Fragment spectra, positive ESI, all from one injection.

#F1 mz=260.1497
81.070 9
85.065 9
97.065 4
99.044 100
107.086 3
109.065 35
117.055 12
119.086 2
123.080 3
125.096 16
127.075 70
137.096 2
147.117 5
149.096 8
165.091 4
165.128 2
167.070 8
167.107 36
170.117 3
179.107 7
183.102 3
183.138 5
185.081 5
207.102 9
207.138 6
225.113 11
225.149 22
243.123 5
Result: Likely formula C12H18O5 ([M+NH4]+, ion C12H22NO5+). Elutes at 249 s.
Fragment ions: 243.123: C12H19O5+ | 207.102: C12H15O3+ | 185.081: C9H13O4+ | 183.138: C11H19O2+ | 179.107: C11H15O2+ | 167.107: C10H15O2+ | 167.070: C9H11O3+ | 147.117: C11H15+ | 117.055: C5H9O3+ | 109.065: C7H9O+ | 99.044: C5H7O2+ | 85.065: C5H9O+ | 81.070: C6H9+

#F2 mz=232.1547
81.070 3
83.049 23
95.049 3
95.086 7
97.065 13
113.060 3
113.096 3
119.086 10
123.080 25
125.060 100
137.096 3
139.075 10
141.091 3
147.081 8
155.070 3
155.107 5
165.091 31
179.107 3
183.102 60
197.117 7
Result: Ion formula C11H22NO4+; adduct and structure open. Elutes at 257 s.
Fragment ions: 197.117: C11H17O3+ | 183.102: C10H15O3+ | 155.107: C9H15O2+ | 147.081: C10H11O+ | 139.075: C8H11O2+ | 125.060: C7H9O2+ | 119.086: C9H11+ | 97.065: C6H9O+ | 95.086: C7H11+ | 83.049: C5H7O+

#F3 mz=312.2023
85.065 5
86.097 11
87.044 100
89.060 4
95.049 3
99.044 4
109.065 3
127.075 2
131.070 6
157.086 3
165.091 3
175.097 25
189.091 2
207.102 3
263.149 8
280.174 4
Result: Likely formula C13H26O7 ([M+NH4]+, ion C13H30NO7+). Class: Organooxygen compounds. Elutes at 242 s.
Fragment ions: 263.149: C12H23O6+ | 131.070: C6H11O3+ | 89.060: C4H9O2+ | 87.044: C4H7O2+ | 85.065: C5H9O+
Structure candidates for C13H26O7 [M+NH4]+, most likely first: COCCOCCOCCOCCOCCOC(C)=O (0.18) | 2-methoxy-1,4,7,10,13,16-hexaoxacyclooctadecane, COC1COCCOCCOCCOCCOCCO1 (0.07) | COCCOCCOCCOCCOCCOCC=O (0.03) | none of these (0.72)

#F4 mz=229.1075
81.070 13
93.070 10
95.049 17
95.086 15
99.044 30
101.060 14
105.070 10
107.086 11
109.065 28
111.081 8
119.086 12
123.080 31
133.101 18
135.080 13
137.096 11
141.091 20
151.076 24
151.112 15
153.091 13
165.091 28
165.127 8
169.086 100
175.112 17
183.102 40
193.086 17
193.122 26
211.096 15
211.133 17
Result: Likely formula C11H16O5 ([M+H]+, ion C11H17O5+). Elutes at 267 s.
Fragment ions: 211.096: C11H15O4+ | 193.086: C11H13O3+ | 183.102: C10H15O3+ | 169.086: C9H13O3+ | 153.091: C9H13O2+ | 151.112: C10H15O+ | 151.076: C9H11O2+ | 141.091: C8H13O2+ | 137.096: C9H13O+ | 119.086: C9H11+ | 111.081: C7H11O+ | 109.065: C7H9O+ | 107.086: C8H11+ | 105.070: C8H9+ | 101.060: C5H9O2+ | 99.044: C5H7O2+ | 95.086: C7H11+ | 95.049: C6H7O+ | 93.070: C7H9+ | 81.070: C6H9+

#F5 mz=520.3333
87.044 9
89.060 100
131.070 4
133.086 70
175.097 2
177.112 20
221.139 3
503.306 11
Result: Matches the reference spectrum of undecaethylene glycol. Formula C22H46O12, ion [M+NH4]+, structure C(COCCOCCOCCO)OCCOCCOCCOCCOCCOCCOCCO. (Organic oxygen compounds / Organooxygen compounds). Elutes at 258 s.
Fragment ions: 503.306: C22H47O12+ | 221.139: C10H21O5+ | 177.112: C8H17O4+ | 175.097: C8H15O4+ | 131.070: C6H11O3+ | 89.060: C4H9O2+ | 87.044: C4H7O2+

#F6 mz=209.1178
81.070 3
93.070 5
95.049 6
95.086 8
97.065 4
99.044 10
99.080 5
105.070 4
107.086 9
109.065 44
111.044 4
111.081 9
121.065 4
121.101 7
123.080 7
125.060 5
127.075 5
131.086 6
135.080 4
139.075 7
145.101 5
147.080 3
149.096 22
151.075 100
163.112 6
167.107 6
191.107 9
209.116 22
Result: Ion formula C12H17O3+; adduct and structure open. Elutes at 244 s.
Fragment ions: 209.116: precursor | 191.107: C12H15O2+ | 167.107: C10H15O2+ | 163.112: C11H15O+ | 151.075: C9H11O2+ | 139.075: C8H11O2+ | 131.086: C10H11+ | 125.060: C7H9O2+ | 121.065: C8H9O+ | 111.081: C7H11O+ | 111.044: C6H7O2+ | 109.065: C7H9O+ | 107.086: C8H11+ | 99.080: C6H11O+ | 99.044: C5H7O2+ | 97.065: C6H9O+ | 95.086: C7H11+ | 95.049: C6H7O+ | 93.070: C7H9+

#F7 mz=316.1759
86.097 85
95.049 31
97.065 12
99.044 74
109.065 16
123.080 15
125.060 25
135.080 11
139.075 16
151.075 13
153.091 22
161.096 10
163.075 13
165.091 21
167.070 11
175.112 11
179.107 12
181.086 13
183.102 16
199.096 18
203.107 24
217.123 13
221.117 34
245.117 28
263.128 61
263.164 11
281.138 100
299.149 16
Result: Ion formula C15H26NO6+; adduct and structure open. Elutes at 267 s.
Fragment ions: 299.149: C15H23O6+ | 281.138: C15H21O5+ | 263.128: C15H19O4+ | 245.117: C15H17O3+ | 221.117: C13H17O3+ | 217.123: C14H17O2+ | 203.107: C13H15O2+ | 199.096: C10H15O4+ | 183.102: C10H15O3+ | 181.086: C10H13O3+ | 179.107: C11H15O2+ | 175.112: C12H15O+ | 167.070: C9H11O3+ | 163.075: C10H11O2+ | 161.096: C11H13O+ | 153.091: C9H13O2+ | 151.075: C9H11O2+ | 139.075: C8H11O2+ | 125.060: C7H9O2+ | 109.065: C7H9O+ | 99.044: C5H7O2+ | 97.065: C6H9O+ | 95.049: C6H7O+

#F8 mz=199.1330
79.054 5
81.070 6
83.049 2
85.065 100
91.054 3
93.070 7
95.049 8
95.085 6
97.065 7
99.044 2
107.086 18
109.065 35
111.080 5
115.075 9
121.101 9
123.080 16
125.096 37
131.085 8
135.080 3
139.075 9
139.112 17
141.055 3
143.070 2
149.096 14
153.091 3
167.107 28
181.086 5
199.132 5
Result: Likely formula C11H18O3 ([M+H]+, ion C11H19O3+). Elutes at 258 s.
Fragment ions: 199.132: precursor | 167.107: C10H15O2+ | 139.112: C9H15O+ | 139.075: C8H11O2+ | 131.085: C10H11+ | 115.075: C6H11O2+ | 111.080: C7H11O+ | 109.065: C7H9O+ | 107.086: C8H11+ | 97.065: C6H9O+ | 95.085: C7H11+ | 95.049: C6H7O+ | 93.070: C7H9+ | 85.065: C5H9O+ | 81.070: C6H9+ | 79.054: C6H7+

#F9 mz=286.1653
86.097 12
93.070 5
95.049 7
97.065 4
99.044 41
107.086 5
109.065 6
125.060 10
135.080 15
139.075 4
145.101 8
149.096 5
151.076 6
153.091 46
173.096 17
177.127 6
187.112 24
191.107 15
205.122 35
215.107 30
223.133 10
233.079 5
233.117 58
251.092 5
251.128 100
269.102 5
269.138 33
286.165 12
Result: Ion formula C14H24NO5+; adduct and structure open. Elutes at 259 s.
Fragment ions: 286.165: precursor | 269.138: C14H21O5+ | 251.128: C14H19O4+ | 233.117: C14H17O3+ | 223.133: C13H19O3+ | 215.107: C14H15O2+ | 205.122: C13H17O2+ | 191.107: C12H15O2+ | 187.112: C13H15O+ | 177.127: C12H17O+ | 173.096: C12H13O+ | 153.091: C9H13O2+ | 151.076: C9H11O2+ | 139.075: C8H11O2+ | 125.060: C7H9O2+ | 109.065: C7H9O+ | 107.086: C8H11+ | 99.044: C5H7O2+ | 97.065: C6H9O+ | 95.049: C6H7O+ | 93.070: C7H9+

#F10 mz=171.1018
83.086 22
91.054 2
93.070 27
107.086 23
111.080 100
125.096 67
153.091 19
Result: Likely formula C9H14O3 ([M+H]+, ion C9H15O3+). Class: Lactones. Elutes at 254 s.
Fragment ions: 153.091: C9H13O2+ | 111.080: C7H11O+ | 107.086: C8H11+ | 93.070: C7H9+ | 83.086: C6H11+

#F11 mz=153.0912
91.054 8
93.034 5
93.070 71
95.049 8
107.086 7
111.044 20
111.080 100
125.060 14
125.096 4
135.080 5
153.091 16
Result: Ion formula C9H13O2+; adduct and structure open. Elutes at 257 s.
Fragment ions: 153.091: precursor | 125.060: C7H9O2+ | 111.080: C7H11O+ | 111.044: C6H7O2+ | 107.086: C8H11+ | 95.049: C6H7O+ | 93.070: C7H9+ | 93.034: C6H5O+ | 91.054: C7H7+

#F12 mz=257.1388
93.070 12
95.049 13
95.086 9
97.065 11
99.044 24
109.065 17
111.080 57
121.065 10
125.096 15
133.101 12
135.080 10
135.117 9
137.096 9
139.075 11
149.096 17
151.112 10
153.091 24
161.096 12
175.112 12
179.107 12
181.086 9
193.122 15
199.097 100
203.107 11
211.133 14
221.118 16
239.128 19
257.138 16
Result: Ion formula C13H21O5+; adduct and structure open. Elutes at 242 s.
Fragment ions: 257.138: precursor | 239.128: C13H19O4+ | 221.118: C13H17O3+ | 211.133: C12H19O3+ | 203.107: C13H15O2+ | 199.097: C10H15O4+ | 193.122: C12H17O2+ | 181.086: C10H13O3+ | 179.107: C11H15O2+ | 175.112: C12H15O+ | 161.096: C11H13O+ | 153.091: C9H13O2+ | 151.112: C10H15O+ | 139.075: C8H11O2+ | 137.096: C9H13O+ | 135.117: C10H15+ | 121.065: C8H9O+ | 111.080: C7H11O+ | 109.065: C7H9O+ | 99.044: C5H7O2+ | 97.065: C6H9O+ | 95.086: C7H11+ | 95.049: C6H7O+ | 93.070: C7H9+

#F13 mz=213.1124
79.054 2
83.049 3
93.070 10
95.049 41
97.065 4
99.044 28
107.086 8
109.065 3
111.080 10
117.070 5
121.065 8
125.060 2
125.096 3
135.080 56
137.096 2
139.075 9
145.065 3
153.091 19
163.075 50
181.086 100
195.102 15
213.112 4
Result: Ion formula C11H17O4+; adduct and structure open. Elutes at 256 s.
Fragment ions: 213.112: precursor | 195.102: C11H15O3+ | 181.086: C10H13O3+ | 163.075: C10H11O2+ | 153.091: C9H13O2+ | 139.075: C8H11O2+ | 121.065: C8H9O+ | 117.070: C9H9+ | 111.080: C7H11O+ | 107.086: C8H11+ | 99.044: C5H7O2+ | 95.049: C6H7O+ | 93.070: C7H9+

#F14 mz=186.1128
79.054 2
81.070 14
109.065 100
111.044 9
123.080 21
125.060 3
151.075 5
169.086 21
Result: Likely formula C9H12O3 ([M+NH4]+, ion C9H16NO3+). Elutes at 250 s.
Fragment ions: 169.086: C9H13O3+ | 151.075: C9H11O2+ | 111.044: C6H7O2+ | 109.065: C7H9O+ | 81.070: C6H9+
Structure candidates for C9H12O3 [M+NH4]+, most likely first: 3-methyl-2-(3-oxobutyl)-2H-furan-5-one, CC(=O)CCC1OC(=O)C=C1C (0.08) | 3,5-dimethyl-5-(2-oxopropyl)furan-2-one, CC(=O)CC1(C)C=C(C)C(=O)O1 (0.03) | none of these (0.89)

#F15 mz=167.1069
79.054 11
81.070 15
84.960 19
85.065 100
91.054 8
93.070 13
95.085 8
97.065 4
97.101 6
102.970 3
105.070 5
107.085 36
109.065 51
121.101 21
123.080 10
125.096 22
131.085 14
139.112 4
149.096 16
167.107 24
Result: Ion formula C10H15O2+; adduct and structure open. Elutes at 255 s.
Fragment ions: 167.107: precursor | 139.112: C9H15O+ | 131.085: C10H11+ | 109.065: C7H9O+ | 107.085: C8H11+ | 105.070: C8H9+ | 97.101: C7H13+ | 95.085: C7H11+ | 93.070: C7H9+ | 91.054: C7H7+ | 85.065: C5H9O+ | 81.070: C6H9+ | 79.054: C6H7+

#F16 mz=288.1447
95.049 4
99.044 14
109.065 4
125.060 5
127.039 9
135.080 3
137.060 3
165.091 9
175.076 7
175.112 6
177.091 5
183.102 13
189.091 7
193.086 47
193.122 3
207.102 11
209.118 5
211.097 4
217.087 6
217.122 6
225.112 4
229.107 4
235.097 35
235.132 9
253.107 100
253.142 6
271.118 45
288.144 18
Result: Likely formula C13H18O6 ([M+NH4]+, ion C13H22NO6+). Elutes at 244 s.
Fragment ions: 288.144: precursor | 271.118: C13H19O6+ | 253.107: C13H17O5+ | 235.097: C13H15O4+ | 229.107: C11H17O5+ | 225.112: C12H17O4+ | 217.087: C13H13O3+ | 211.097: C11H15O4+ | 209.118: C12H17O3+ | 207.102: C12H15O3+ | 193.086: C11H13O3+ | 189.091: C12H13O2+ | 183.102: C10H15O3+ | 177.091: C11H13O2+ | 175.112: C12H15O+ | 175.076: C11H11O2+ | 127.039: C6H7O3+ | 125.060: C7H9O2+ | 109.065: C7H9O+ | 99.044: C5H7O2+

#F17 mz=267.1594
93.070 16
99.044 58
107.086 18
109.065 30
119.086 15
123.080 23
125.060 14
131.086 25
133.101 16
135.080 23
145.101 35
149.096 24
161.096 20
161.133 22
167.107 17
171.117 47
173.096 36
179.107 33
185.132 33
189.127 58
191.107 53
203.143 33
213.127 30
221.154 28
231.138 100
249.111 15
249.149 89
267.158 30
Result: Ion formula C15H23O4+; adduct and structure open. Elutes at 267 s.
Fragment ions: 267.158: precursor | 249.149: C15H21O3+ | 231.138: C15H19O2+ | 221.154: C14H21O2+ | 213.127: C15H17O+ | 203.143: C14H19O+ | 191.107: C12H15O2+ | 189.127: C13H17O+ | 185.132: C14H17+ | 179.107: C11H15O2+ | 173.096: C12H13O+ | 171.117: C13H15+ | 167.107: C10H15O2+ | 161.133: C12H17+ | 161.096: C11H13O+ | 131.086: C10H11+ | 125.060: C7H9O2+ | 119.086: C9H11+ | 109.065: C7H9O+ | 107.086: C8H11+ | 99.044: C5H7O2+ | 93.070: C7H9+

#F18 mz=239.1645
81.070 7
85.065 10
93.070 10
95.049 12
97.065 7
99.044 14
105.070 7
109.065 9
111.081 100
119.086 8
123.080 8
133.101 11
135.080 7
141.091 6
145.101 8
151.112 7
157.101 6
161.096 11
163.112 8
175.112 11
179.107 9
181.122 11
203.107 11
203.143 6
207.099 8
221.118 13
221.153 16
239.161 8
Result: Ion formula C14H23O3+; adduct and structure open. Elutes at 252 s.
Fragment ions: 221.153: C14H21O2+ | 203.143: C14H19O+ | 181.122: C11H17O2+ | 179.107: C11H15O2+ | 175.112: C12H15O+ | 163.112: C11H15O+ | 161.096: C11H13O+ | 157.101: C12H13+ | 151.112: C10H15O+ | 141.091: C8H13O2+ | 119.086: C9H11+ | 111.081: C7H11O+ | 109.065: C7H9O+ | 105.070: C8H9+ | 99.044: C5H7O2+ | 97.065: C6H9O+ | 95.049: C6H7O+ | 93.070: C7H9+ | 85.065: C5H9O+ | 81.070: C6H9+

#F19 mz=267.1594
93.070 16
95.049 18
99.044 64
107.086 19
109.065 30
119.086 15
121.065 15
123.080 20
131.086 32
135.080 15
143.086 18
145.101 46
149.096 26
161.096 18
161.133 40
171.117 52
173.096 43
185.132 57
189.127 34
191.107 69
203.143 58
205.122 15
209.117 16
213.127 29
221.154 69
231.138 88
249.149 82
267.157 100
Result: Not annotated. Elutes at 255 s.

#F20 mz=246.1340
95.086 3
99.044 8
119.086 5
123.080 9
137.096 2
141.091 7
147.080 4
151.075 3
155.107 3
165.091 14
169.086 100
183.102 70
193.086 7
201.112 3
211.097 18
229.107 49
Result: Ion formula C11H20NO5+; adduct and structure open. Elutes at 260 s.
Fragment ions: 229.107: C11H17O5+ | 211.097: C11H15O4+ | 193.086: C11H13O3+ | 183.102: C10H15O3+ | 169.086: C9H13O3+ | 147.080: C10H11O+ | 141.091: C8H13O2+ | 119.086: C9H11+ | 99.044: C5H7O2+

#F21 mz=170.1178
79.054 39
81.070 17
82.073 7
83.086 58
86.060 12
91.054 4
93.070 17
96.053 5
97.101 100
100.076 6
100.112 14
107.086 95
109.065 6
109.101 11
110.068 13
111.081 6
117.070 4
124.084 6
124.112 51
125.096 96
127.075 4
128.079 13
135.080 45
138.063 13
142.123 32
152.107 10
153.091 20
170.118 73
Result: Ion formula C9H16NO2+; adduct and structure open. Elutes at 247 s.
Fragment ions: 170.118: precursor | 153.091: C9H13O2+ | 152.107: C9H14NO+ | 142.123: C8H16NO+ | 124.112: C8H14N+ | 117.070: C9H9+ | 111.081: C7H11O+ | 109.101: C8H13+ | 109.065: C7H9O+ | 107.086: C8H11+ | 100.112: C6H14N+ | 100.076: C5H10NO+ | 97.101: C7H13+ | 93.070: C7H9+ | 86.060: C4H8NO+ | 83.086: C6H11+ | 81.070: C6H9+ | 79.054: C6H7+

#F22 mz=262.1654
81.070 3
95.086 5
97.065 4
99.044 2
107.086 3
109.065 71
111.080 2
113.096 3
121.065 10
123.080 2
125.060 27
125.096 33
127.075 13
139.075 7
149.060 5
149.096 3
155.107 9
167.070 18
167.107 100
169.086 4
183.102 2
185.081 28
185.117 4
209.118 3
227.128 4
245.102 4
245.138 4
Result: Likely formula C12H20O5 ([M+NH4]+, ion C12H24NO5+). Elutes at 244 s.
Fragment ions: 185.117: C10H17O3+ | 185.081: C9H13O4+ | 167.107: C10H15O2+ | 167.070: C9H11O3+ | 155.107: C9H15O2+ | 149.060: C9H9O2+ | 139.075: C8H11O2+ | 125.060: C7H9O2+ | 121.065: C8H9O+ | 109.065: C7H9O+ | 95.086: C7H11+

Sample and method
MS platform: Q Exactive
Run type: blank
Dataset: DOM - Patagonia Fjord
Accession: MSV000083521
